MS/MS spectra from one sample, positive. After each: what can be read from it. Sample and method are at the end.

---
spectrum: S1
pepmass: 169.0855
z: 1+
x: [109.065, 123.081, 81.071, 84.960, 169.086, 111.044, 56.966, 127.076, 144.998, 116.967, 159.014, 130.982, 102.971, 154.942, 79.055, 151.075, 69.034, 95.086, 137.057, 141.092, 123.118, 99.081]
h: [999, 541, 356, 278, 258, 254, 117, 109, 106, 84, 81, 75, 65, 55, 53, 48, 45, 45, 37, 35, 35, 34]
annotation: ["C7H9O+ (C2H4O2 lost)", "C8H11O+ (CH2O2 lost)", "C6H9+ (C3H4O3 lost)", null, "C9H13O3+ precursor", "C6H7O2+ (C3H6O lost)", null, "C7H11O2+ (C2H2O lost)", null, null, null, null, null, null, "C6H7+ (C3H6O3 lost)", "C9H11O2+ (H2O lost)", "C4H5O+", "C7H11+ (C2H2O3 lost)", null, null, null, null]
-> Likely formula C9H12O3 ([M+H]+, ion C9H13O3+). (p = 0.90).
Structure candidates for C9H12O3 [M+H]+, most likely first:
- 3-methyl-2-(3-oxobutyl)-2H-furan-5-one, CC(=O)CCC1OC(=O)C=C1C 0.18
- 3,5-dimethyl-5-(2-oxopropyl)furan-2-one, CC(=O)CC1(C)C=C(C)C(=O)O1 0.14
- CC(=O)CCC1=C(C)COC1=O (in silico) 0.07
- CC(=O)CC1OC(=O)C(C)=C1C (in silico) 0.03
- not listed 0.58

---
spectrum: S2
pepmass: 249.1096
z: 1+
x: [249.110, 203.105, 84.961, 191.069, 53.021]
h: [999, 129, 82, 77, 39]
annotation: ["C12H18NaO4+ precursor", "C11H16NaO2+ (CH2O2 lost)", null, "C9H12NaO3+ (C3H6O lost)", null]
-> The ion is C12H18NaO4+. (p = 0.92).

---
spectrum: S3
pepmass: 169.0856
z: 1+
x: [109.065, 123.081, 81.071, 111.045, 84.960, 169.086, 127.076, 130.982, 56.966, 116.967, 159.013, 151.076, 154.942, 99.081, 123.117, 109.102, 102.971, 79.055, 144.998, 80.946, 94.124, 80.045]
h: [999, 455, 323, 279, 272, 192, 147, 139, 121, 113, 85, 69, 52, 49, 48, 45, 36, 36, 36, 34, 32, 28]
annotation: ["C7H9O+ (C2H4O2 lost)", "C8H11O+ (CH2O2 lost)", "C6H9+ (C3H4O3 lost)", "C6H7O2+ (C3H6O lost)", null, "C9H13O3+ precursor", "C7H11O2+ (C2H2O lost)", null, null, null, null, "C9H11O2+ (H2O lost)", null, "C6H11O+ (C3H2O2 lost)", null, null, null, null, null, null, null, null]
-> Likely formula C9H12O3 ([M+H]+, ion C9H13O3+). (p = 0.90).
Structure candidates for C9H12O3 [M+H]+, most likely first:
- 3-methyl-2-(3-oxobutyl)-2H-furan-5-one, CC(=O)CCC1OC(=O)C=C1C 0.18
- 3,5-dimethyl-5-(2-oxopropyl)furan-2-one, CC(=O)CC1(C)C=C(C)C(=O)O1 0.14
- CC(=O)CCC1=C(C)COC1=O (in silico) 0.07
- CC(=O)CC1OC(=O)C(C)=C1C (in silico) 0.03
- not listed 0.58

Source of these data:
Instrument: Q Exactive
Preparation in this study: Chemical standards in a 96-well plate analysed by LC-MS/MS on a Q Exactive, positive mode.
Method: positive mode, Q Exactive
Material: chemical standard
Run type: standard
Data set: MSMS-Chooser - GNPS00004
Accession: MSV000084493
